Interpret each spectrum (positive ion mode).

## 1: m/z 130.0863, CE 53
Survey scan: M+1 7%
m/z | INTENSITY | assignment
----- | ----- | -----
57.0705 | 43 | C4H9+ (C2H3NO2 lost)
60.0562 | 57 | 
70.0291 | 52 | C3H4NO+ (C3H8O lost)
70.0654 | 171 | C4H8N+ (C2H4O2 lost)
71.0129 | 781 | C3H3O2+ (C3H9N lost)
71.0608 | 63 | 
72.9375 | 61 | 
87.0044 | 151 | 
88.0394 | 1000 | C3H6NO2+ (C3H6 lost)
92.0044 | 135 | 
113.9642 | 91 | 
Interpretation: C6H12NO2+; most likely C6H11NO2 as [M+H]+. No structure assigned. Confidence 0.91. It comes off at 419 s.
Candidates for C6H11NO2 [M+H]+, with the chance of each: CC(C)NC(=O)C=CO (in silico), p=9%; 3-propoxyprop-2-enamide, CCCOC=CC(N)=O, p=3%; 3-hydroxy-N-propylprop-2-enamide, CCCNC(=O)C=CO, p=3%; none of these, p=85%

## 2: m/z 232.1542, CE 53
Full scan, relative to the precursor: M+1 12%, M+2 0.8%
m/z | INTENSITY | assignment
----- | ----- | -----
57.0339 | 37 | C3H5O+ (C8H17NO3 lost)
58.0371 | 15 | 
58.0655 | 15 | 
60.0811 | 81 | C3H10N+ (C8H12O4 lost)
61.0844 | 24 | 
84.0809 | 13 | C5H10N+ (C6H12O4 lost)
85.0285 | 1000 | C4H5O2+ (C7H17NO2 lost)
86.0318 | 551 | 
115.0546 | 15 | 
117.0574 | 12 | 
144.1021 | 12 | C7H14NO2+ (C4H8O2 lost)
160.0757 | 68 | 
173.0807 | 33 | 
174.0844 | 89 | 
Interpretation: CAR 4:0, C11H21NO4, [M+H]+ (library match). It comes off at 423 s.

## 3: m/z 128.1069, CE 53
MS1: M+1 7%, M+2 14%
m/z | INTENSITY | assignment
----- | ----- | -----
70.0653 | 1000 | C4H8N+ (C3H6O lost)
84.0809 | 134 | C5H10N+ (C2H4O lost)
92.0045 | 11 | 
100.0755 | 14 | 
107.0036 | 10 | 
110.0964 | 28 | 
113.0836 | 29 | 
128.1070 | 347 | C7H14NO+ (precursor)
Interpretation: Composition C7H14NO+; not identified further. Confidence 1.00. It comes off at 426 s.

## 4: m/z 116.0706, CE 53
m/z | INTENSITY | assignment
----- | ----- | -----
58.0655 | 1000 | C3H8N+ (C2H2O2 lost)
70.0653 | 11 | 
71.0129 | 17 | 
88.0394 | 16 | 
99.0806 | 91 | 
Interpretation: Composition C5H10NO2+; not identified further. May be an in-source fragment. Confidence 1.00. It comes off at 426 s.

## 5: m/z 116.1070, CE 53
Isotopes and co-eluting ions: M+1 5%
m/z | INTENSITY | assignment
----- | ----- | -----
52.0697 | 78 | 
55.0546 | 362 | C4H7+ (C2H7NO lost)
58.0654 | 392 | C3H8N+ (C3H6O lost)
59.0494 | 138 | C3H7O+ (C3H7N lost)
59.0731 | 109 | 
60.0810 | 210 | C3H10N+ (C3H4O lost)
72.0810 | 1000 | C4H10N+ (C2H4O lost)
73.0288 | 216 | 
73.0649 | 406 | C4H9O+ (C2H5N lost)
92.0016 | 202 | 
Interpretation: Composition C6H14NO+; not identified further. Confidence 0.98. It comes off at 432 s.

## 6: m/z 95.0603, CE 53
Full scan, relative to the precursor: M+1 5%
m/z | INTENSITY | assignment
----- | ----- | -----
54.0343 | 1000 | C3H4N+ (C2H3N lost)
55.0419 | 20 | 
95.0605 | 43 | C5H7N2+ (precursor)
Interpretation: Composition C5H7N2+; not identified further. Confidence 1.00. It comes off at 438 s.

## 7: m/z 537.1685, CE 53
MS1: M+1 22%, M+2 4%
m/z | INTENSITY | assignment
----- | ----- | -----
55.0295 | 52 | C2H3N2+
67.0293 | 12 | 
82.0400 | 47 | C3H4N3+
94.0401 | 67 | C4H4N3+
95.0433 | 13 | 
110.0350 | 172 | C4H4N3O+
111.0385 | 37 | 
112.0505 | 13 | 
119.0354 | 112 | C5H3N4+
120.0390 | 30 | 
137.0460 | 1000 | C5H5N4O+
138.0502 | 272 | 
269.0881 | 122 | C10H13N4O5+
270.0913 | 98 | 
Interpretation: Composition C20H25N8O10+; not identified further. Confidence 1.00. It comes off at 442 s.
Candidates for C10H12N4O5 [2M+H]+, with the chance of each: Inosine, O=c1nc[nH]c2c1ncn2C1OC(CO)C(O)C1O, p=30%; none of these, p=70%

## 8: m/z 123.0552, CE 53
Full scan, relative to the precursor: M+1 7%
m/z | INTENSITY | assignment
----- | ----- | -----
53.0390 | 49 | C4H5+ (C2H2N2O lost)
57.9777 | 7 | 
68.0496 | 8 | C4H6N+ (C2HNO lost)
69.8930 | 7 | 
78.0339 | 34 | C5H4N+ (CH3NO lost)
80.0496 | 486 | C5H6N+ (HNCO lost)
95.0605 | 48 | 
95.0656 | 8 | 
96.0444 | 164 | C5H6NO+ (HCN lost)
96.0734 | 8 | 
96.8644 | 8 | 
123.0554 | 1000 | C6H7N2O+ (precursor)
Interpretation: Level 2: Nicotinamide | C6H6N2O | [M+H]+ | NC(=O)c1cccnc1. It comes off at 445 s.

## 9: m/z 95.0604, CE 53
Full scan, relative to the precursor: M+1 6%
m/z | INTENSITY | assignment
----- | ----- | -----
54.0343 | 1000 | C3H4N+ (C2H3N lost)
55.0420 | 28 | 
95.0604 | 44 | C5H7N2+ (precursor)
Interpretation: Composition C5H7N2+; not identified further. Confidence 1.00. It comes off at 461 s.

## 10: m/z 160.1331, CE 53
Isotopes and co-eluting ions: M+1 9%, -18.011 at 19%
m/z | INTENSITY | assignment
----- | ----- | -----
55.0547 | 475 | C4H7+ (C4H11NO2 lost)
58.0655 | 86 | C3H8N+ (C5H10O2 lost)
59.0495 | 168 | C3H7O+ (C5H11NO lost)
60.0811 | 418 | C3H10N+ (C5H8O2 lost)
72.0809 | 20 | C4H10N+ (C4H8O2 lost)
74.0602 | 13 | 
83.0492 | 97 | C5H7O+ (C3H11NO lost)
84.0809 | 21 | C5H10N+ (C3H8O2 lost)
87.0441 | 12 | 
92.0039 | 21 | 
101.0598 | 468 | C5H9O2+ (C3H9N lost)
102.0916 | 64 | C5H12NO+ (C3H6O lost)
114.1278 | 42 | C7H16N+ (CH2O2 lost)
160.1334 | 1000 | C8H18NO2+ (precursor)
Interpretation: Composition C8H18NO2+; not identified further. Confidence 0.99. It comes off at 462 s.

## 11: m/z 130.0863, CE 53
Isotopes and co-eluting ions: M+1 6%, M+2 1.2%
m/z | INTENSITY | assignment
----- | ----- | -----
56.0499 | 122 | C3H6N+ (C3H6O2 lost)
57.0702 | 175 | C4H9+ (C2H3NO2 lost)
68.0496 | 104 | C4H6N+ (C2H6O2 lost)
70.0653 | 1000 | C4H8N+ (C2H4O2 lost)
71.0129 | 612 | C3H3O2+ (C3H9N lost)
71.0605 | 135 | 
74.0965 | 160 | C4H12N+ (C2O2 lost)
84.0808 | 350 | C5H10N+ (CH2O2 lost)
85.0398 | 115 | 
86.0601 | 842 | C4H8NO+ (C2H4O lost)
88.0394 | 801 | C3H6NO2+ (C3H6 lost)
112.0758 | 122 | C6H10NO+ (H2O lost)
112.1122 | 466 | 
130.0864 | 491 | C6H12NO2+ (precursor)
Interpretation: Composition C6H12NO2+; not identified further. Confidence 1.00. It comes off at 465 s.

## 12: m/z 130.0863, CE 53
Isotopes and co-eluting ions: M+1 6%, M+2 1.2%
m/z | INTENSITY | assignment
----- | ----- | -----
55.0545 | 120 | C4H7+ (C2H5NO2 lost)
57.0576 | 95 | 
62.9358 | 92 | 
69.0700 | 112 | C5H9+ (CH3NO2 lost)
72.0809 | 330 | C4H10N+ (C2H2O2 lost)
79.0812 | 84 | 
86.0965 | 1000 | C5H12N+ (CO2 lost)
92.0042 | 219 | 
92.1101 | 92 | 
115.0755 | 292 | 
Interpretation: Composition C6H12NO2+; not identified further. Confidence 0.99. It comes off at 465 s.

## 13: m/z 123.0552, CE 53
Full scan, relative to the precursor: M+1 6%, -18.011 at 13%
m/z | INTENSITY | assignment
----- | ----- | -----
53.0390 | 47 | C4H5+ (C2H2N2O lost)
68.0495 | 12 | C4H6N+ (C2HNO lost)
78.0337 | 37 | C5H4N+ (CH3NO lost)
80.0495 | 424 | C5H6N+ (HNCO lost)
92.0001 | 24 | 
92.0059 | 18 | 
95.0604 | 54 | 
96.0445 | 142 | C5H6NO+ (HCN lost)
106.0289 | 15 | C6H4NO+ (NH3 lost)
123.0554 | 1000 | C6H7N2O+ (precursor)
Interpretation: Nicotinamide, C6H6N2O, [M+H]+, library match (level 2). SMILES NC(=O)c1cccnc1. It comes off at 468 s.

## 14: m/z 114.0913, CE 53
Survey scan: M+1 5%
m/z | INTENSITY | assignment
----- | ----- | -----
53.0391 | 30 | C4H5+ (C2H7NO lost)
55.0545 | 17 | 
56.0497 | 13 | 
68.0496 | 20 | 
71.0492 | 10 | 
80.0494 | 17 | 
81.0574 | 41 | 
86.0713 | 13 | 
94.0651 | 11 | 
96.0808 | 501 | C6H10N+ (H2O lost)
98.0600 | 73 | C5H8NO+ (CH4 lost)
99.0679 | 78 | 
112.0761 | 11 | 
114.0915 | 1000 | C6H12NO+ (precursor)
Interpretation: C6H12NO+; most likely C6H11NO as [M+H]+. No structure assigned. Confidence 0.98. It comes off at 471 s.

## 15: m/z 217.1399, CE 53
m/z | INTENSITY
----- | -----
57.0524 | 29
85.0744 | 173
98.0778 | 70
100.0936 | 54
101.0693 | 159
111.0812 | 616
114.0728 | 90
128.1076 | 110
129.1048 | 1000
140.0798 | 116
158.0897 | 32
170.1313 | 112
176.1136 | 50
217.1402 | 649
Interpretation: Unassigned. It comes off at 478 s.

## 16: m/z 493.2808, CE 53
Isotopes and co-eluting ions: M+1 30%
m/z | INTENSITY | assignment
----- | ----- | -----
65.0388 | 305 | C5H5+
84.0809 | 520 | C5H10N+
89.0386 | 664 | C7H5+
90.0419 | 203 | 
91.0543 | 1000 | C7H7+
92.0577 | 319 | 
112.1122 | 197 | C7H14N+
118.0420 | 281 | C8H6O+•
119.0496 | 664 | C8H7O+
120.0583 | 511 | 
121.0604 | 250 | 
155.1179 | 323 | C8H15N2O+
265.0861 | 208 | C17H13O3+
266.0888 | 276 | 
Interpretation: Composition C28H37N4O4+; not identified further. Confidence 0.96. It comes off at 478 s.

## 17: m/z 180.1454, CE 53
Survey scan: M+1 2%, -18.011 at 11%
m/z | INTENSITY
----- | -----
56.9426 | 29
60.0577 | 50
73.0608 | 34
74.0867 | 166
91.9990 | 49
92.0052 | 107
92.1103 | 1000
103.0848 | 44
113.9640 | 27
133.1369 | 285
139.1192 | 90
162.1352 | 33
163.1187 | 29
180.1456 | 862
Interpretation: Unknown. It comes off at 481 s.

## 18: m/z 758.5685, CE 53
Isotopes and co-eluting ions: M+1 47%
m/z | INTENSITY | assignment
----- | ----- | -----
56.0499 | 113 | C3H6N+
58.0655 | 51 | C3H8N+
59.0734 | 18 | 
60.0811 | 189 | C3H10N+
70.0654 | 23 | 
71.0731 | 522 | 
86.0965 | 1000 | C5H12N+
92.0049 | 57 | 
98.9843 | 838 | H4O4P+
104.1070 | 69 | C5H14NO+
116.9950 | 26 | 
125.0000 | 595 | C2H6O4P+
184.0735 | 680 | C5H15NO4P+
758.5701 | 648 | C42H81NO8P+ (precursor)
Interpretation: [M+H]+ of PC 34:2, C42H80NO8P (rule-based lipid annotation). It comes off at 482 s.

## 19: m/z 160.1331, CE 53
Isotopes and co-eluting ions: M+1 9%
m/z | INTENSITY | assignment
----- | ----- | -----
53.0389 | 11 | 
55.0547 | 440 | C4H7+ (C4H11NO2 lost)
58.0654 | 64 | C3H8N+ (C5H10O2 lost)
59.0495 | 123 | C3H7O+ (C5H11NO lost)
59.0732 | 10 | 
60.0811 | 419 | C3H10N+ (C5H8O2 lost)
83.0492 | 89 | C5H7O+ (C3H11NO lost)
101.0598 | 465 | C5H9O2+ (C3H9N lost)
160.1334 | 1000 | C8H18NO2+ (precursor)
Interpretation: Composition C8H18NO2+; not identified further. Confidence 1.00. It comes off at 484 s.

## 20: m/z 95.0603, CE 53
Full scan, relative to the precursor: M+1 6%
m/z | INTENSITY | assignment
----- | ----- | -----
54.0343 | 1000 | C3H4N+ (C2H3N lost)
55.0421 | 22 | 
92.0031 | 30 | 
95.0605 | 21 | C5H7N2+ (precursor)
Interpretation: Composition C5H7N2+; not identified further. Confidence 0.97. It comes off at 484 s.

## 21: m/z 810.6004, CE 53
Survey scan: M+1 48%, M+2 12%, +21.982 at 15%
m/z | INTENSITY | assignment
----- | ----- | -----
58.0654 | 51 | C3H8N+
60.0811 | 207 | C3H10N+
61.0844 | 15 | 
70.0653 | 20 | 
71.0731 | 569 | 
72.0764 | 49 | 
86.0965 | 950 | C5H12N+
87.0997 | 114 | 
98.9842 | 1000 | H4O4P+
104.1070 | 72 | C5H14NO+
125.0000 | 653 | C2H6O4P+
126.0033 | 32 | 
184.0735 | 605 | C5H15NO4P+
185.0770 | 73 | 
Interpretation: Level 3: PC 38:4 | C46H84NO8P | [M+H]+. It comes off at 485 s.

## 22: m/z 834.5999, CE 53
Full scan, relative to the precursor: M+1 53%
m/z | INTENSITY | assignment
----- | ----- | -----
58.0654 | 45 | C3H8N+
60.0811 | 213 | C3H10N+
71.0731 | 593 | 
72.0763 | 45 | 
86.0965 | 938 | C5H12N+
87.0998 | 88 | 
92.0015 | 41 | 
98.9843 | 1000 | H4O4P+
104.1070 | 78 | C5H14NO+
124.9999 | 637 | C2H6O4P+
126.0035 | 30 | 
140.0108 | 22 | 
184.0734 | 607 | C5H15NO4P+
185.0774 | 68 | 
Interpretation: Fragments are those of a phosphatidylcholine. Mass fits PC 40:6, C48H84NO8P, as [M+H]+. Only the total of carbons and double bonds is known. It comes off at 487 s.

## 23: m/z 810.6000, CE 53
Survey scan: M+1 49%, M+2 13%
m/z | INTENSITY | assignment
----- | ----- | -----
58.0654 | 46 | C3H8N+
60.0811 | 208 | C3H10N+
71.0731 | 582 | 
72.0764 | 79 | 
86.0965 | 943 | C5H12N+
87.0998 | 169 | 
98.9843 | 1000 | H4O4P+
100.9885 | 53 | 
104.1070 | 75 | C5H14NO+
125.0000 | 617 | C2H6O4P+
126.0033 | 50 | 
184.0735 | 558 | C5H15NO4P+
185.0770 | 99 | 
186.0780 | 34 | 
Interpretation: Lipid: PC 38:4 (C46H84NO8P, [M+H]+). It comes off at 488 s.

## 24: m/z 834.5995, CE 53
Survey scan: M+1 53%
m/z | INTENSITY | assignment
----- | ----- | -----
58.0653 | 56 | C3H8N+
60.0811 | 191 | C3H10N+
70.0652 | 29 | 
71.0731 | 585 | 
72.0765 | 37 | 
86.0965 | 1000 | C5H12N+
87.0996 | 74 | 
92.0045 | 64 | 
92.9574 | 43 | 
98.9843 | 956 | H4O4P+
104.1072 | 73 | C5H14NO+
124.9999 | 663 | C2H6O4P+
184.0735 | 591 | C5H15NO4P+
185.0770 | 37 | 
Interpretation: Lipid: PC 40:6 (C48H84NO8P, [M+H]+). It comes off at 488 s.

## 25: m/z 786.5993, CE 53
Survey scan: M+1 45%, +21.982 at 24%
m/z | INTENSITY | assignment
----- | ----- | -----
56.0499 | 136 | C3H6N+
58.0654 | 58 | C3H8N+
60.0811 | 229 | C3H10N+
70.0652 | 26 | 
71.0731 | 584 | 
72.0764 | 65 | 
86.0965 | 973 | C5H12N+
87.0998 | 124 | 
98.9843 | 1000 | H4O4P+
104.1070 | 80 | C5H14NO+
125.0000 | 682 | C2H6O4P+
126.0034 | 35 | 
184.0735 | 619 | C5H15NO4P+
185.0770 | 92 | 
Interpretation: phosphatidylcholine; PC 36:2; C44H84NO8P; [M+H]+. It comes off at 491 s.

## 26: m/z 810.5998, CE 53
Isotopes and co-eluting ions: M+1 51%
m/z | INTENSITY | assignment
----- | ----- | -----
58.0654 | 49 | C3H8N+
60.0811 | 228 | C3H10N+
70.0654 | 23 | 
71.0731 | 576 | 
72.0764 | 30 | 
86.0965 | 1000 | C5H12N+
87.0998 | 62 | 
98.9843 | 942 | H4O4P+
100.9884 | 18 | 
104.1071 | 79 | C5H14NO+
125.0000 | 636 | C2H6O4P+
126.0032 | 19 | 
184.0735 | 636 | C5H15NO4P+
185.0775 | 36 | 
Interpretation: PC 38:4, C46H84NO8P, [M+H]+; phosphatidylcholine by its class-specific fragments. It comes off at 491 s.

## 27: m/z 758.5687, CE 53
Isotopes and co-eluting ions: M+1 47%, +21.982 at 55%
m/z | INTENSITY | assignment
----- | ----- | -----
56.0499 | 132 | C3H6N+
58.0654 | 49 | C3H8N+
60.0811 | 224 | C3H10N+
70.0652 | 20 | 
71.0731 | 549 | 
72.0764 | 57 | 
86.0965 | 961 | C5H12N+
87.0997 | 118 | 
98.9843 | 1000 | H4O4P+
104.1071 | 72 | C5H14NO+
125.0000 | 677 | C2H6O4P+
126.0033 | 35 | 
184.0735 | 710 | C5H15NO4P+
185.0771 | 93 | 
Interpretation: PC 34:2, C42H80NO8P, [M+H]+; phosphatidylcholine by its class-specific fragments. It comes off at 492 s.

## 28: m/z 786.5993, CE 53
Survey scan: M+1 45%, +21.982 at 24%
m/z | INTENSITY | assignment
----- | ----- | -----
56.0499 | 133 | C3H6N+
58.0655 | 50 | C3H8N+
60.0811 | 238 | C3H10N+
71.0731 | 599 | 
72.0764 | 92 | 
86.0965 | 999 | C5H12N+
87.0998 | 185 | 
98.9843 | 1000 | H4O4P+
100.9885 | 60 | 
104.1070 | 78 | C5H14NO+
125.0000 | 657 | C2H6O4P+
126.0034 | 55 | 
184.0735 | 614 | C5H15NO4P+
185.0771 | 121 | 
Interpretation: Fragments are those of a phosphatidylcholine. Mass fits PC 36:2, C44H84NO8P, as [M+H]+. It comes off at 492 s.

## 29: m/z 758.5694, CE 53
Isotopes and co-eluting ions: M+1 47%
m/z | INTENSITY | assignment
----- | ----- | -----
56.0499 | 122 | C3H6N+
58.0654 | 51 | C3H8N+
60.0811 | 234 | C3H10N+
71.0731 | 570 | 
72.0764 | 77 | 
86.0965 | 979 | C5H12N+
87.0998 | 158 | 
98.9843 | 1000 | H4O4P+
100.9885 | 52 | 
104.1070 | 75 | C5H14NO+
125.0000 | 658 | C2H6O4P+
126.0033 | 53 | 
184.0735 | 621 | C5H15NO4P+
185.0770 | 111 | 
Interpretation: Level 3: PC 34:2 | C42H80NO8P | [M+H]+. It comes off at 495 s.

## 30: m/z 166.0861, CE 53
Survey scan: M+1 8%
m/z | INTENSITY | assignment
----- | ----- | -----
53.0389 | 20 | C4H5+ (C5H7NO2 lost)
77.0385 | 12 | 
79.0543 | 51 | C6H7+ (C3H5NO2 lost)
91.0543 | 64 | C7H7+ benzyl/tropylium
93.0700 | 44 | C7H9+ (C2H3NO2 lost)
95.0493 | 103 | C6H7O+ (C3H5NO lost)
103.0544 | 424 | C8H7+ (CH5NO2 lost)
105.0449 | 33 | 
107.0493 | 18 | C7H7O+ (C2H5NO lost)
120.0810 | 1000 | C8H10N+ phenylalanine immonium
131.0495 | 20 | 
166.0865 | 32 | C9H12NO2+ (precursor)
Interpretation: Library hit: Phenylalanine; C9H11NO2; [M+H]+; c1cccc(CC(N)C(=O)O)c1. It comes off at 495 s.

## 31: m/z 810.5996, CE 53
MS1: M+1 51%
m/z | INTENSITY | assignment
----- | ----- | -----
58.0655 | 44 | C3H8N+
60.0811 | 196 | C3H10N+
70.0651 | 17 | 
71.0731 | 569 | 
86.0965 | 1000 | C5H12N+
87.0999 | 21 | 
91.9995 | 23 | 
92.0060 | 20 | 
98.9842 | 925 | H4O4P+
104.1071 | 75 | C5H14NO+
116.9944 | 19 | 
124.9999 | 630 | C2H6O4P+
184.0734 | 651 | C5H15NO4P+
185.0771 | 20 | 
Interpretation: Level 3: PC 38:4 | C46H84NO8P | [M+H]+. Sum composition; the individual chains are not resolved. It comes off at 495 s.

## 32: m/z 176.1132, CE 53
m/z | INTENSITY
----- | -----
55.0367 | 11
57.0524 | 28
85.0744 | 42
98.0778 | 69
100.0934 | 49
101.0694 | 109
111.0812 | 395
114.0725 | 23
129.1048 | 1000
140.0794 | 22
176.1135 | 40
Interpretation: No confident match or formula. It comes off at 498 s.

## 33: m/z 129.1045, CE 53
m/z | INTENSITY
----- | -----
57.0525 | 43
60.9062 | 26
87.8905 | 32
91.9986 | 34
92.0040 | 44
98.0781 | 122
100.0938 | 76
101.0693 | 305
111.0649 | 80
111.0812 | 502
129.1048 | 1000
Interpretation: Unassigned. It comes off at 498 s.

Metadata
Acquired on: Thermo Q Exactive Orbitrap
Sample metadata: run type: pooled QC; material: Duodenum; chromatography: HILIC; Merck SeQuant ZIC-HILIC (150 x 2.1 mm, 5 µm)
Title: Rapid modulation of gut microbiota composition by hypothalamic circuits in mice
